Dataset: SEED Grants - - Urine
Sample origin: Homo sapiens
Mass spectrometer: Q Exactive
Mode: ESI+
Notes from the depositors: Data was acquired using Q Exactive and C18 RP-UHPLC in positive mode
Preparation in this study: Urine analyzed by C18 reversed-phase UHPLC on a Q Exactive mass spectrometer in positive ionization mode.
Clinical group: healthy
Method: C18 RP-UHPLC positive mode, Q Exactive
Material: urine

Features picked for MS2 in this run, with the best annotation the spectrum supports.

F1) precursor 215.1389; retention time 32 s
70.0654 : 1369 [C4H8N+ (loss of C6H11NO3)]
72.0810 : 7563 [C4H10N+ (loss of C6H9NO3)]
86.0964 : 370 [C5H12N+ (loss of C5H7NO3)]
87.0264 : 621
114.0661 : 591
116.0706 : 9999 [C5H10NO2+ (loss of C5H9NO)]
128.0708 : 413
151.0759 : 401
152.0707 : 516
169.0608 : 740
170.0810 : 1266 [C8H12NO3+ (loss of C2H7N)]
180.0651 : 378
198.0760 : 1446
215.1409 : 1473 [precursor]
Interpretation: Level 3: C10H18N2O3 | [M+H]+ | Valylproline or isomer | CC(C)C(N)C(=O)N1CCCC1C(=O)O

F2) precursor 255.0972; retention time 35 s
81.0336 : 1374 [C5H5O+ (loss of C6H10N2O4)]
84.0444 : 4494 [C4H6NO+ (loss of C7H9NO4)]
84.0808 : 1061 [C5H10N+ (loss of C6H5NO5)]
85.0284 : 2096 [C4H5O2+ (loss of C7H10N2O3)]
101.0708 : 825 [C4H9N2O+ (loss of C7H6O4)]
109.0283 : 5117 [C6H5O2+ (loss of C5H10N2O3)]
109.0648 : 779 [C7H9O+ (loss of C4H6N2O4)]
112.0369 : 877
120.0807 : 651 [C8H10N+ (loss of C3H5NO5)]
126.0548 : 1838 [C6H8NO2+ (loss of C5H7NO3)]
129.0656 : 973 [C5H9N2O2+ (loss of C6H6O3)]
130.0498 : 9999 [C5H8NO3+ (loss of C6H7NO2)]
142.0862 : 1472 [C7H12NO2+ (loss of C4H3NO3)]
148.1120 : 557 [C10H14N+ (loss of CHNO5)]
Interpretation: Composition C11H15N2O5+; not identified further. (p = 1.00)

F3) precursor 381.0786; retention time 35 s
114.0662 : 907
129.0542 : 217
136.0618 : 2012
181.0108 : 373
199.0211 : 1993 [C6H8NaO6+ (loss of C9H10O4)]
205.0471 : 9999 [C9H10NaO4+ (loss of C6H8O6)]
206.0487 : 519
381.0786 : 1002 [precursor]
Interpretation: Likely formula C15H18O10 ([M+Na]+, ion C15H18NaO10+). (p = 0.99)

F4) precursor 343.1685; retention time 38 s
132.0443 : 419 [C8H6NO+]
139.0211 : 817 [C7H7OS+]
146.0599 : 1069 [C9H8NO+ (loss of C7H19NO3S)]
147.0678 : 1582 [C9H9NO+•]
152.0528 : 2445 [C8H10NS+ (loss of C8H17NO4)]
180.0477 : 9374 [C9H10NOS+ (loss of C7H17NO3)]
182.0633 : 2251 [C9H12NOS+ (loss of C7H15NO3)]
206.0634 : 694
223.0898 : 499 [C11H15N2OS+ (loss of C5H12O3)]
269.0950 : 9999 [C12H17N2O3S+ (loss of C4H10O)]
270.0983 : 615
287.1053 : 1054 [C12H19N2O4S+ (loss of C4H8)]
325.1576 : 1125 [C16H25N2O3S+ (loss of H2O)]
343.1684 : 5117 [precursor]
Interpretation: Likely formula C16H26N2O4S ([M+H]+, ion C16H27N2O4S+). (p = 0.97)

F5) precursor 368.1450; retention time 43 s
61.0401 : 2829
69.0702 : 1455 [C5H9+]
114.0660 : 1777 [C4H8N3O+]
115.0753 : 6503 [C6H11O2+]
120.0808 : 9486 [C8H10N+]
130.0652 : 859 [C9H8N+]
133.0857 : 1919 [C6H13O3+]
146.0602 : 1072 [C9H8NO+]
188.0704 : 1629 [C11H10NO2+ (loss of C5H12N2O5)]
192.0654 : 956 [C10H10NO3+ (loss of C6H12N2O4)]
206.0450 : 1545 [C10H8NO4+ (loss of C6H14N2O3)]
218.0819 : 988 [C12H12NO3+ (loss of C4H10N2O4)]
229.0965 : 1247 [C13H13N2O2+ (loss of C3H9NO5)]
235.1076 : 9999 [C12H15N2O3+ (loss of C4H7NO4)]
Interpretation: Likely formula C16H21N3O7 ([M+H]+, ion C16H22N3O7+). (p = 0.98).
Possible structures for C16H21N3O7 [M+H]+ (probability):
- 49% Asp-Phe-Ser, NC(CC(=O)O)C(=O)NC(Cc1ccccc1)C(=O)NC(CO)C(=O)O
- 4% Phe-Asp-Ser, NC(Cc1ccccc1)C(=O)NC(CC(=O)O)C(=O)NC(CO)C(=O)O
- 47% not listed

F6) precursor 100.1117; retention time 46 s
55.0547 : 4472 [C4H7+ (loss of C2H7N)]
56.0499 : 9999 [C3H6N+ (loss of C3H8)]
56.9652 : 2364
57.0703 : 9048 [C4H9+ (loss of C2H5N)]
58.0655 : 1391 [C3H8N+ (loss of C3H6)]
61.0400 : 1781
68.0077 : 1519
71.0494 : 1061
72.0810 : 1155 [C4H10N+ (loss of C2H4)]
77.0129 : 5689
82.0652 : 3067
83.0492 : 2351
86.0181 : 2358
100.1119 : 2424 [precursor]
Interpretation: Likely formula C6H13N ([M+H]+, ion C6H14N+). (p = 0.91)

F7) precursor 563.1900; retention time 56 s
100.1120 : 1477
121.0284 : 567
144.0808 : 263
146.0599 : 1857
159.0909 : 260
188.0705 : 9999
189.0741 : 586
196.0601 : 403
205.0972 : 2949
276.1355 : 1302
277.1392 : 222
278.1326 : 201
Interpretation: Unknown.

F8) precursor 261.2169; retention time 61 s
61.0400 : 1399
84.0445 : 2441 [C4H6NO+ (loss of C9H23NO2)]
84.0808 : 9999 [C5H10N+ (loss of C8H19NO3)]
86.0965 : 5170 [C5H12N+ (loss of C8H17NO3)]
114.1277 : 1277 [C7H16N+ (loss of C6H13NO3)]
130.0498 : 2900 [C5H8NO3+ (loss of C8H21N)]
130.0862 : 7963 [C6H12NO2+ (loss of C7H17NO)]
132.1019 : 3186 [C6H14NO2+ (loss of C7H15NO)]
162.0220 : 1387
197.1285 : 3093
202.1436 : 1763 [C10H20NO3+ (loss of C3H9N)]
203.0815 : 2013
245.0921 : 3098
261.2169 : 8544 [precursor]
Interpretation: Composition C13H29N2O3+; not identified further. (p = 0.98)

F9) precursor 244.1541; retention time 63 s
60.0812 : 486 [C3H10N+ (loss of C9H12O4)]
83.0492 : 1361 [C5H7O+ (loss of C7H15NO3)]
84.0809 : 267
85.0284 : 9999 [C4H5O2+ (loss of C8H17NO2)]
101.0596 : 479 [C5H9O2+ (loss of C7H13NO2)]
185.0807 : 2629 [C9H13O4+ (loss of C3H9N)]
244.1540 : 2259 [precursor]
Interpretation: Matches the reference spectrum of CAR 5:1: C12H22NO4, ion [M]+. Double-bond position and branching are not determined.

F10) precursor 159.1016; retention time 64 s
55.0547 : 9999 [C4H7+ (loss of C4H8O3)]
57.0703 : 2182 [C4H9+ (loss of C4H6O3)]
69.0702 : 4231 [C5H9+ (loss of C3H6O3)]
71.0494 : 3623 [C4H7O+ (loss of C4H8O2)]
81.0700 : 3454 [C6H9+ (loss of C2H6O3)]
83.0492 : 2129 [C5H7O+ (loss of C3H8O2)]
95.0855 : 6655 [C7H11+ (loss of CH2O2 + H2O)]
97.1011 : 1650 [C7H13+ (loss of CH2O3)]
99.0804 : 4580 [C6H11O+ (loss of C2H4O2)]
113.0597 : 2788 [C6H9O2+ (loss of C2H6O)]
113.9637 : 1839
116.9971 : 2297
135.0076 : 4604
141.0910 : 2712 [C8H13O2+ (loss of H2O)]
Interpretation: Likely formula C8H14O3 ([M+H]+, ion C8H15O3+). (p = 0.96)

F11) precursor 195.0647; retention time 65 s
89.0597 : 1084
91.0542 : 403 [C7H7+ (loss of C3H4O4)]
93.0335 : 459 [C6H5O+ (loss of C4H6O3)]
111.0440 : 2029 [C6H7O2+ (loss of C4H4O2)]
119.0490 : 480 [C8H7O+ (loss of C2H4O3)]
120.0443 : 3093
121.0283 : 1172 [C7H5O2+ (loss of C3H6O2)]
125.0597 : 5092 [C7H9O2+ (loss of C3H2O2)]
134.0600 : 1343
135.0441 : 423 [C8H7O2+ (loss of C2H4O2)]
139.1230 : 468
153.0546 : 9999 [C8H9O3+ (loss of C2H2O)]
177.0544 : 643 [C10H9O3+ (loss of H2O)]
195.0639 : 472 [precursor]
Interpretation: Likely formula C10H10O4 ([M+H]+, ion C10H11O4+). (p = 0.95)

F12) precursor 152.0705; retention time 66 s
98.0236 : 545 [C4H4NO2+ (loss of C4H6)]
110.0600 : 9999 [C6H8NO+ (loss of C2H2O)]
111.0439 : 326
111.0632 : 327
134.0599 : 680 [C8H8NO+ (loss of H2O)]
135.0914 : 231
141.0545 : 276
152.0704 : 557 [precursor]
Interpretation: Composition C8H10NO2+; not identified further. (p = 1.00)
